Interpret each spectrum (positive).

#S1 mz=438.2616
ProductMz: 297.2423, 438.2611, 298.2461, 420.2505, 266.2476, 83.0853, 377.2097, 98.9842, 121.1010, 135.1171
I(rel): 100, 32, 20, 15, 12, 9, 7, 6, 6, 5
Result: LPE 15:1, C20H40NO7P, [M+H]+; lysophosphatidylethanolamine by its class-specific fragments. Retention 676 s.
Assigned peaks: 83.0853: C6H11+; 98.9842: H4O4P+; 121.1010: C9H13+; 135.1171: C10H15+; 266.2476: C17H32NO+ (loss of C3H9O6P); 297.2423: C18H33O3+ (loss of C2H8NO4P); 377.2097: C18H34O6P+ (loss of C2H7NO); 420.2505: C20H39NO6P+ (loss of H2O); 438.2611: C20H41NO7P+ (precursor)

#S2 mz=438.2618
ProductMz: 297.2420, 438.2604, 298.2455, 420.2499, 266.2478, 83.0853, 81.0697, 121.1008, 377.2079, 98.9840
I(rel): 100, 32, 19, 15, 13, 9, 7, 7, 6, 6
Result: [M+H]+ of LPE 15:1, C20H40NO7P (rule-based lipid annotation). Double-bond position and branching are not determined. Retention 678 s.
Assigned peaks: 81.0697: C6H9+; 83.0853: C6H11+; 98.9840: H4O4P+; 121.1008: C9H13+; 266.2478: C17H32NO+ (loss of C3H9O6P); 297.2420: C18H33O3+ (loss of C2H8NO4P); 377.2079: C18H34O6P+ (loss of C2H7NO); 420.2499: C20H39NO6P+ (loss of H2O); 438.2604: C20H41NO7P+ (precursor)

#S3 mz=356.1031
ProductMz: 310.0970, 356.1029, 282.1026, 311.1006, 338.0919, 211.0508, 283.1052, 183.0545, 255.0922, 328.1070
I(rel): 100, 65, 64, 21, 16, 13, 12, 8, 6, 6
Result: Ion C21H14N3O3+, likely [M+H]+ of C21H13N3O3; structure open. Retention 681 s.
Assigned peaks: 183.0545: C11H7N2O+ (loss of C10H7NO2); 211.0508: C12H7N2O2+ (loss of C9H7NO); 255.0922: C18H11N2+ (loss of C3H3NO3); 282.1026: C19H12N3+ (loss of C2H2O3); 310.0970: C20H12N3O+ (loss of CH2O2); 328.1070: C20H14N3O2+ (loss of CO); 338.0919: C21H12N3O2+ (loss of H2O); 356.1029: C21H14N3O3+ (precursor)
Candidates for C21H13N3O3 [M+H]+, with the chance of each: Pityriacitrin B, O=C(O)c1cc2c([nH]c3ccccc32)c(C(=O)c2c[nH]c3ccccc23)n1: 0.43; O=C(O)c1cc2c([nH]c3ccccc32)c(=O)c(-c2c[nH]c3ccccc23)n1: 0.10; other: 0.47

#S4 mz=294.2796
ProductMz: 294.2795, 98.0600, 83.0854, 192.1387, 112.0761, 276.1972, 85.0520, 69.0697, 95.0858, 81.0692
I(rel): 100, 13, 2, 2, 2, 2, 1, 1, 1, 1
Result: The ion is C19H36NO+. Retention 687 s.
Assigned peaks: 69.0697: C5H9+; 81.0692: C6H9+; 83.0854: C6H11+; 95.0858: C7H11+ (loss of C12H25NO); 98.0600: C5H8NO+ (loss of C14H28); 112.0761: C6H10NO+ (loss of C13H26); 294.2795: C19H36NO+ (precursor)

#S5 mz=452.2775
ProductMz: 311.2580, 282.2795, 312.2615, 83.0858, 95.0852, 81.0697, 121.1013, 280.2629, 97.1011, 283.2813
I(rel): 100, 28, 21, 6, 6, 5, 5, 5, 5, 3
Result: LPE 16:1, C21H42NO7P, [M+H]+; lysophosphatidylethanolamine by its class-specific fragments. Retention 693 s.
Assigned peaks: 81.0697: C6H9+; 83.0858: C6H11+; 95.0852: C7H11+; 97.1011: C7H13+; 121.1013: C9H13+; 280.2629: C18H34NO+ (loss of C3H9O6P); 282.2795: C18H36NO+ (loss of C3H7O6P); 311.2580: C19H35O3+ (loss of C2H8NO4P)

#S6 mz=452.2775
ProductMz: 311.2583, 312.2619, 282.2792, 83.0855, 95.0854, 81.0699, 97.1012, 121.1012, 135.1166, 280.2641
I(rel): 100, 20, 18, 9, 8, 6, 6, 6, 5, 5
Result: Lipid: LPE 16:1 (C21H42NO7P, [M+H]+). Retention 694 s.
Assigned peaks: 81.0699: C6H9+; 83.0855: C6H11+; 95.0854: C7H11+; 97.1012: C7H13+; 121.1012: C9H13+; 135.1166: C10H15+; 280.2641: C18H34NO+ (loss of C3H9O6P); 282.2792: C18H36NO+ (loss of C3H7O6P); 311.2583: C19H35O3+ (loss of C2H8NO4P)

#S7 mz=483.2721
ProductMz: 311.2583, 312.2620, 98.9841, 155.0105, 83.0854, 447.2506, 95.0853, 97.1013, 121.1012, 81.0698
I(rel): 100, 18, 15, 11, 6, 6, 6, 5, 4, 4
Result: Ion C22H44O9P+, likely [M+H]+ of C22H43O9P; structure open. Retention 698 s.
Assigned peaks: 81.0698: C6H9+; 83.0854: C6H11+; 95.0853: C7H11+; 97.1013: C7H13+; 98.9841: H4O4P+; 121.1012: C9H13+; 155.0105: C3H8O5P+; 311.2583: C19H35O3+ (loss of C3H9O6P); 447.2506: C22H40O7P+ (loss of 2 H2O)

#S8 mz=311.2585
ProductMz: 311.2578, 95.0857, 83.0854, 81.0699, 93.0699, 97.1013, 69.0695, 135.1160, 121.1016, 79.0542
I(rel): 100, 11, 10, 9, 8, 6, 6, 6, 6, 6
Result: The ion is C19H35O3+. Class: Glycerolipids. Retention 699 s.
Assigned peaks: 69.0695: C5H9+; 79.0542: C6H7+; 81.0699: C6H9+; 83.0854: C6H11+; 93.0699: C7H9+; 95.0857: C7H11+; 97.1013: C7H13+; 121.1016: C9H13+ (loss of C10H22O3); 135.1160: C10H15+ (loss of C9H20O3); 311.2578: C19H35O3+ (precursor)

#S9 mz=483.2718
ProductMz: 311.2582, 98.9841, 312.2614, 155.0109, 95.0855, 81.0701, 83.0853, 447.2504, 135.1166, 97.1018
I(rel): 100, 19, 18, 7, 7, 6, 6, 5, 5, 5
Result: Ion C22H44O9P+, likely [M+H]+ of C22H43O9P; structure open. Class: Glycerophospholipids. Retention 699 s.
Assigned peaks: 81.0701: C6H9+; 83.0853: C6H11+; 95.0855: C7H11+; 97.1018: C7H13+; 98.9841: H4O4P+; 135.1166: C10H15+; 155.0109: C3H8O5P+; 311.2582: C19H35O3+ (loss of C3H9O6P); 447.2504: C22H40O7P+ (loss of 2 H2O)

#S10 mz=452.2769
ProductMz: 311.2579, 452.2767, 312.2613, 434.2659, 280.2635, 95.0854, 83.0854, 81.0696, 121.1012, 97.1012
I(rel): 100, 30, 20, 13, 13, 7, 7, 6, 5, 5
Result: Lipid: LPE 16:1 (C21H42NO7P, [M+H]+). Retention 709 s.
Assigned peaks: 81.0696: C6H9+; 83.0854: C6H11+; 95.0854: C7H11+; 97.1012: C7H13+; 121.1012: C9H13+; 280.2635: C18H34NO+ (loss of C3H9O6P); 311.2579: C19H35O3+ (loss of C2H8NO4P); 434.2659: C21H41NO6P+ (loss of H2O); 452.2767: C21H43NO7P+ (precursor)

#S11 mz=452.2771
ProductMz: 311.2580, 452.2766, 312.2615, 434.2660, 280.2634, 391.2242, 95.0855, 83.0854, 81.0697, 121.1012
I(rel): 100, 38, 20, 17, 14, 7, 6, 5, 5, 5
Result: lysophosphatidylethanolamine; LPE 16:1; C21H42NO7P; [M+H]+. Retention 712 s.
Assigned peaks: 81.0697: C6H9+; 83.0854: C6H11+; 95.0855: C7H11+; 121.1012: C9H13+; 280.2634: C18H34NO+ (loss of C3H9O6P); 311.2580: C19H35O3+ (loss of C2H8NO4P); 391.2242: C19H36O6P+ (loss of C2H7NO); 434.2660: C21H41NO6P+ (loss of H2O); 452.2766: C21H43NO7P+ (precursor)

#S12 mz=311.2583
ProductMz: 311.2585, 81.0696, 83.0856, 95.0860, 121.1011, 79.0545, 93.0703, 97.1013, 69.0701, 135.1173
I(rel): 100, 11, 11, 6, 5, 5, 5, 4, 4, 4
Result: The ion is C19H35O3+. May be an in-source fragment. Retention 713 s.
Assigned peaks: 69.0701: C5H9+; 79.0545: C6H7+; 81.0696: C6H9+; 83.0856: C6H11+; 93.0703: C7H9+; 95.0860: C7H11+; 97.1013: C7H13+; 121.1011: C9H13+ (loss of C10H22O3); 135.1173: C10H15+ (loss of C9H20O3); 311.2585: C19H35O3+ (precursor)

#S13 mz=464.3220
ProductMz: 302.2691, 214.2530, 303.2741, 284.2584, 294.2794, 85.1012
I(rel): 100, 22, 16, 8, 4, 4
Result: Ion C23H46NO8+, likely [M+H]+ of C23H45NO8; structure open. Class: Fatty Acyls. Retention 715 s.
Assigned peaks: 214.2530: C14H32N+; 284.2584: C17H34NO2+ (loss of C6H12O6); 294.2794: C19H36NO+ (loss of C4H10O7); 302.2691: C17H36NO3+ (loss of C6H10O5)

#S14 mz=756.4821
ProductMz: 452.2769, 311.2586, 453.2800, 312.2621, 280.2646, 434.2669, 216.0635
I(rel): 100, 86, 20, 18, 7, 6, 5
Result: Unknown. Retention 716 s.

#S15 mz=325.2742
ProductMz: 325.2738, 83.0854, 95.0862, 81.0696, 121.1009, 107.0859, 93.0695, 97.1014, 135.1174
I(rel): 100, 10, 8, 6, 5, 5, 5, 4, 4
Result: The ion is C20H37O3+. Retention 717 s.
Assigned peaks: 81.0696: C6H9+; 83.0854: C6H11+; 93.0695: C7H9+; 95.0862: C7H11+; 97.1014: C7H13+; 107.0859: C8H11+; 121.1009: C9H13+; 135.1174: C10H15+ (loss of C10H22O3); 325.2738: C20H37O3+ (precursor)

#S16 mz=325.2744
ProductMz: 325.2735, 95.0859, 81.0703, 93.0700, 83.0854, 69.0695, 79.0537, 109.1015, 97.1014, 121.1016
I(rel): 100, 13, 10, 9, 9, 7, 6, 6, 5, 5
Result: The ion is C20H37O3+. Class: Glycerolipids. Retention 718 s.
Assigned peaks: 69.0695: C5H9+; 79.0537: C6H7+; 81.0703: C6H9+; 83.0854: C6H11+; 93.0700: C7H9+; 95.0859: C7H11+; 97.1014: C7H13+; 109.1015: C8H13+; 121.1016: C9H13+; 325.2735: C20H37O3+ (precursor)

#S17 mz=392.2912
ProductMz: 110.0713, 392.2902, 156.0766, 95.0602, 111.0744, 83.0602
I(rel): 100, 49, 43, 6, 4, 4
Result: Ion C22H38N3O3+, likely [M+H]+ of C22H37N3O3; structure open. Class: Carboxylic acids and derivatives. Retention 720 s.
Assigned peaks: 95.0602: C5H7N2+; 110.0713: C5H8N3+; 156.0766: C6H10N3O2+; 392.2902: C22H38N3O3+ (precursor)

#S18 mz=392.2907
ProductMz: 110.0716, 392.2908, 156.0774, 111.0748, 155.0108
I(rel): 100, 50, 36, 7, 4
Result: Ion C22H38N3O3+, likely [M+H]+ of C22H37N3O3; structure open. Class: Carboxylic acids and derivatives. Retention 722 s.
Assigned peaks: 110.0716: C5H8N3+; 156.0774: C6H10N3O2+; 392.2908: C22H38N3O3+ (precursor)

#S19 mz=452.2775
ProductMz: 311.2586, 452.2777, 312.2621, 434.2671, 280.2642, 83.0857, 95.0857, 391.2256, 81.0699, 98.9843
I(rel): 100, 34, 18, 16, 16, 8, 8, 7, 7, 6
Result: Fragments are those of a lysophosphatidylethanolamine. Mass fits LPE 16:1, C21H42NO7P, as [M+H]+. Retention 724 s.
Assigned peaks: 81.0699: C6H9+; 83.0857: C6H11+; 95.0857: C7H11+; 98.9843: H4O4P+; 280.2642: C18H34NO+ (loss of C3H9O6P); 311.2586: C19H35O3+ (loss of C2H8NO4P); 391.2256: C19H36O6P+ (loss of C2H7NO); 434.2671: C21H41NO6P+ (loss of H2O); 452.2777: C21H43NO7P+ (precursor)

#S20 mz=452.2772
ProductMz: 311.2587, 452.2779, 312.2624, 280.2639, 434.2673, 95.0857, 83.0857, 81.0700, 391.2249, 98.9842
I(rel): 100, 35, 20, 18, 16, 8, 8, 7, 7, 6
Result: LPE 16:1, C21H42NO7P, [M+H]+; lysophosphatidylethanolamine by its class-specific fragments. Retention 725 s.
Assigned peaks: 81.0700: C6H9+; 83.0857: C6H11+; 95.0857: C7H11+; 98.9842: H4O4P+; 280.2639: C18H34NO+ (loss of C3H9O6P); 311.2587: C19H35O3+ (loss of C2H8NO4P); 391.2249: C19H36O6P+ (loss of C2H7NO); 434.2673: C21H41NO6P+ (loss of H2O); 452.2779: C21H43NO7P+ (precursor)

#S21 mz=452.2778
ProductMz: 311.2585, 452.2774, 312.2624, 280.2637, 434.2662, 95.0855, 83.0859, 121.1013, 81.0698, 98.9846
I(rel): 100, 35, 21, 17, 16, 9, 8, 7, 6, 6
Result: Lipid: LPE 16:1 (C21H42NO7P, [M+H]+). Retention 727 s.
Assigned peaks: 81.0698: C6H9+; 83.0859: C6H11+; 95.0855: C7H11+; 98.9846: H4O4P+; 121.1013: C9H13+; 280.2637: C18H34NO+ (loss of C3H9O6P); 311.2585: C19H35O3+ (loss of C2H8NO4P); 434.2662: C21H41NO6P+ (loss of H2O); 452.2774: C21H43NO7P+ (precursor)

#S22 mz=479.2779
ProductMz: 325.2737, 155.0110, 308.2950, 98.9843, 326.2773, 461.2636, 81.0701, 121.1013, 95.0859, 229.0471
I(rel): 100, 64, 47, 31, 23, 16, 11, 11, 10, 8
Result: The ion is C23H44O8P+. Class: Glycerophospholipids. Retention 727 s.
Assigned peaks: 81.0701: C6H9+; 95.0859: C7H11+; 98.9843: H4O4P+; 121.1013: C9H13+; 155.0110: C3H8O5P+; 229.0471: C6H14O7P+; 325.2737: C20H37O3+ (loss of C3H7O5P); 461.2636: C23H42O7P+ (loss of H2O)

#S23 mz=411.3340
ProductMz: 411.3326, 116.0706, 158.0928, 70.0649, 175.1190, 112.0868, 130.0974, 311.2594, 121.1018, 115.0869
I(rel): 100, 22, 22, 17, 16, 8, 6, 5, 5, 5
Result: C22H42N4O3, [M+H]+: FA 16:1 amide of arginine or an isomer (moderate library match). The chain is known only by its carbons and double bonds. Class: N-acyl amide. Retention 727 s.
Assigned peaks: 70.0649: C4H8N+; 112.0868: C5H10N3+; 115.0869: C5H11N2O+; 116.0706: C5H10NO2+; 121.1018: C9H13+; 130.0974: C5H12N3O+; 158.0928: C6H12N3O2+; 175.1190: C6H15N4O2+; 411.3326: C22H43N4O3+ (precursor)

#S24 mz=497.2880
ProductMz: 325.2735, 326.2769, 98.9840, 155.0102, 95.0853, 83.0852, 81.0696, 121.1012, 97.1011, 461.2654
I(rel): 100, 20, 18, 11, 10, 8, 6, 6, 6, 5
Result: Ion C23H46O9P+, likely [M+H]+ of C23H45O9P; structure open. Retention 728 s.
Assigned peaks: 81.0696: C6H9+; 83.0852: C6H11+; 95.0853: C7H11+; 97.1011: C7H13+; 98.9840: H4O4P+; 121.1012: C9H13+; 155.0102: C3H8O5P+; 325.2735: C20H37O3+ (loss of C3H9O6P); 461.2654: C23H42O7P+ (loss of 2 H2O)

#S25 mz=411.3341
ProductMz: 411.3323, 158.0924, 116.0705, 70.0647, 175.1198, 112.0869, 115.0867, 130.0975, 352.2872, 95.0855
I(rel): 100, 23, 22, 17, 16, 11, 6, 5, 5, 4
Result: Lipid FA 16:1 amide of arginine (C22H42N4O3, [M+H]+), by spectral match. Retention 729 s.
Assigned peaks: 70.0647: C4H8N+; 95.0855: C7H11+; 112.0869: C5H10N3+; 115.0867: C5H11N2O+; 116.0705: C5H10NO2+; 130.0975: C5H12N3O+; 158.0924: C6H12N3O2+; 175.1198: C6H15N4O2+; 352.2872: C21H38NO3+ (loss of CH5N3); 411.3323: C22H43N4O3+ (precursor)

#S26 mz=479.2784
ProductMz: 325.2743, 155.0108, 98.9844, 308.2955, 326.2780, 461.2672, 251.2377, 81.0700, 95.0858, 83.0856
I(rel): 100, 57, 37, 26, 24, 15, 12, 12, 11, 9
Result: The ion is C23H44O8P+. Class: Glycerophospholipids. Retention 730 s.
Assigned peaks: 81.0700: C6H9+; 83.0856: C6H11+; 95.0858: C7H11+; 98.9844: H4O4P+; 155.0108: C3H8O5P+; 251.2377: C17H31O+; 325.2743: C20H37O3+ (loss of C3H7O5P); 461.2672: C23H42O7P+ (loss of H2O)

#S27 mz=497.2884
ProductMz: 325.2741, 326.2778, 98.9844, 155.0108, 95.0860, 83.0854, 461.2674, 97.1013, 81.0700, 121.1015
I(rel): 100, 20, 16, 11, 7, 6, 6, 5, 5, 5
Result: Ion C23H46O9P+, likely [M+H]+ of C23H45O9P; structure open. Class: Glycerophospholipids. Retention 731 s.
Assigned peaks: 81.0700: C6H9+; 83.0854: C6H11+; 95.0860: C7H11+; 97.1013: C7H13+; 98.9844: H4O4P+; 121.1015: C9H13+; 155.0108: C3H8O5P+; 325.2741: C20H37O3+ (loss of C3H9O6P); 461.2674: C23H42O7P+ (loss of 2 H2O)

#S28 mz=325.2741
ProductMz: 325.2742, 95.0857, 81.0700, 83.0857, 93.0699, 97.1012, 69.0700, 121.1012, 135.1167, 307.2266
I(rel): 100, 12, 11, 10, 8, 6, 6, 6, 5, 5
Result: The ion is C20H37O3+. Class: Glycerolipids. Retention 732 s.
Assigned peaks: 69.0700: C5H9+; 81.0700: C6H9+; 83.0857: C6H11+; 93.0699: C7H9+; 95.0857: C7H11+; 97.1012: C7H13+; 121.1012: C9H13+; 135.1167: C10H15+ (loss of C10H22O3); 325.2742: C20H37O3+ (precursor)

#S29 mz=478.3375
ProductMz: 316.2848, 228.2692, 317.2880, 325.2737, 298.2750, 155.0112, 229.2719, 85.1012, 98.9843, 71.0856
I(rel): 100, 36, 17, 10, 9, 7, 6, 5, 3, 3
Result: Ion C24H48NO8+, likely [M+H]+ of C24H47NO8; structure open. Class: Fatty Acyls. Retention 736 s.
Assigned peaks: 85.1012: C6H13+; 228.2692: C15H34N+; 298.2750: C18H36NO2+ (loss of C6H12O6); 316.2848: C18H38NO3+ (loss of C6H10O5); 325.2737: C20H37O3+ (loss of C4H11NO5)
Candidates for C24H47NO8 [M+H]+, with the chance of each: CCCCCCCCCCCCCCCNC(=O)C(O)COC1OC(CO)C(O)C(O)C1O (in silico): 0.11; other: 0.89

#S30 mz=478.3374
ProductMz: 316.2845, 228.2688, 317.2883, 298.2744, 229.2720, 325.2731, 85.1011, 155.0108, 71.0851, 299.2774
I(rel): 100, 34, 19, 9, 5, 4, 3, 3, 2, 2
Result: Ion C24H48NO8+, likely [M+H]+ of C24H47NO8; structure open. Retention 738 s.
Assigned peaks: 228.2688: C15H34N+; 298.2744: C18H36NO2+ (loss of C6H12O6); 316.2845: C18H38NO3+ (loss of C6H10O5)
Candidates for C24H47NO8 [M+H]+, with the chance of each: CCCCCCCCCCCCCCCNC(=O)C(O)COC1OC(CO)C(O)C(O)C1O (in silico): 0.11; other: 0.89

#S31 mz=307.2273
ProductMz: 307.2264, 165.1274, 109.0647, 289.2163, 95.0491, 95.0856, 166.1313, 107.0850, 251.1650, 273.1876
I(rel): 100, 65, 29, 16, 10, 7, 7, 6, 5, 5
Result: The ion is C19H31O3+. Retention 738 s.
Assigned peaks: 95.0491: C6H7O+; 95.0856: C7H11+; 107.0850: C8H11+; 109.0647: C7H9O+ (loss of C12H22O2); 165.1274: C11H17O+ (loss of C8H14O2); 251.1650: C15H23O3+ (loss of C4H8); 289.2163: C19H29O2+ (loss of H2O); 307.2264: C19H31O3+ (precursor)

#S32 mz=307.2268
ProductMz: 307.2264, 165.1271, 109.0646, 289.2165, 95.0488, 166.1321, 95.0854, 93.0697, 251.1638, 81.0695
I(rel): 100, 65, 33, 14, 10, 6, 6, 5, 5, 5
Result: The ion is C19H31O3+. Retention 739 s.
Assigned peaks: 81.0695: C6H9+; 93.0697: C7H9+; 95.0488: C6H7O+; 95.0854: C7H11+; 109.0646: C7H9O+ (loss of C12H22O2); 165.1271: C11H17O+ (loss of C8H14O2); 251.1638: C15H23O3+ (loss of C4H8); 289.2165: C19H29O2+ (loss of H2O); 307.2264: C19H31O3+ (precursor)

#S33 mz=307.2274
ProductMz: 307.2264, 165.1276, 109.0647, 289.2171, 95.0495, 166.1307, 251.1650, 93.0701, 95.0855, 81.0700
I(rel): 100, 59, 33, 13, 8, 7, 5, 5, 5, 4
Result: The ion is C19H31O3+. Retention 741 s.
Assigned peaks: 81.0700: C6H9+; 93.0701: C7H9+; 95.0495: C6H7O+; 95.0855: C7H11+; 109.0647: C7H9O+ (loss of C12H22O2); 165.1276: C11H17O+ (loss of C8H14O2); 251.1650: C15H23O3+ (loss of C4H8); 289.2171: C19H29O2+ (loss of H2O); 307.2264: C19H31O3+ (precursor)

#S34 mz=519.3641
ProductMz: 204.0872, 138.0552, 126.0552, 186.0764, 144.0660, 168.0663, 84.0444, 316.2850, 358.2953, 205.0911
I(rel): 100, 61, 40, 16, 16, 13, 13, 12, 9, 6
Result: The ion is C26H51N2O8+. Another ion of the same compound would help confirm this. Retention 742 s.
Assigned peaks: 84.0444: C4H6NO+; 126.0552: C6H8NO2+; 138.0552: C7H8NO2+; 144.0660: C6H10NO3+; 168.0663: C8H10NO3+; 186.0764: C8H12NO4+; 204.0872: C8H14NO5+; 316.2850: C18H38NO3+; 358.2953: C20H40NO4+ (loss of C6H11NO4)

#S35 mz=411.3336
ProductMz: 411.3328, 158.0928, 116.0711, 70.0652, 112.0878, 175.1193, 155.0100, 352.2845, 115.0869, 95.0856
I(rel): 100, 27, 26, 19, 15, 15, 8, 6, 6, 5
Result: Tentative: FA 16:1 amide of arginine (C22H42N4O3, [M+H]+). Compound class: N-acyl amide. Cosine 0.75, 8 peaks. Retention 742 s.
Assigned peaks: 70.0652: C4H8N+; 95.0856: C7H11+; 112.0878: C5H10N3+; 115.0869: C5H11N2O+; 116.0711: C5H10NO2+; 158.0928: C6H12N3O2+; 175.1193: C6H15N4O2+; 352.2845: C21H38NO3+ (loss of CH5N3); 411.3328: C22H43N4O3+ (precursor)

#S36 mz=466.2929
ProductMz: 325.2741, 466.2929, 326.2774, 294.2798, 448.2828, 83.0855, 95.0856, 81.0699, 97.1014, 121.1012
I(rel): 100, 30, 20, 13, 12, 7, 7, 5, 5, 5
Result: Lipid: LPE 17:1 (C22H44NO7P, [M+H]+). Retention 743 s.
Assigned peaks: 81.0699: C6H9+; 83.0855: C6H11+; 95.0856: C7H11+; 97.1014: C7H13+; 121.1012: C9H13+; 294.2798: C19H36NO+ (loss of C3H9O6P); 325.2741: C20H37O3+ (loss of C2H8NO4P); 448.2828: C22H43NO6P+ (loss of H2O); 466.2929: C22H45NO7P+ (precursor)

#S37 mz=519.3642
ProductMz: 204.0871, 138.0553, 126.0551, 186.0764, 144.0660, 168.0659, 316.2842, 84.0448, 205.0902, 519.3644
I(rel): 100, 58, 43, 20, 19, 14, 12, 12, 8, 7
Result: The ion is C26H51N2O8+. Another ion of the same compound would help confirm this. Retention 744 s.
Assigned peaks: 84.0448: C4H6NO+; 126.0551: C6H8NO2+; 138.0553: C7H8NO2+; 144.0660: C6H10NO3+; 168.0659: C8H10NO3+; 186.0764: C8H12NO4+; 204.0871: C8H14NO5+; 316.2842: C18H38NO3+; 519.3644: C26H51N2O8+ (precursor)

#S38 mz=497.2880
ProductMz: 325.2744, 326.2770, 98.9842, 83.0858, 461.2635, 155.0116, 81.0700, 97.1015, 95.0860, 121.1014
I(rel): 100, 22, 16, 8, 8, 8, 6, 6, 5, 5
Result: Ion C23H46O9P+, likely [M+H]+ of C23H45O9P; structure open. Class: Glycerophospholipids. Retention 744 s.
Assigned peaks: 81.0700: C6H9+; 83.0858: C6H11+; 95.0860: C7H11+; 97.1015: C7H13+; 98.9842: H4O4P+; 121.1014: C9H13+; 325.2744: C20H37O3+ (loss of C3H9O6P); 461.2635: C23H42O7P+ (loss of 2 H2O)

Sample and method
Source: Pseudoalteromonas
Instrument: impact II
Extract: dried (lyophilized) material
Material: bacterial culture from coral isolate
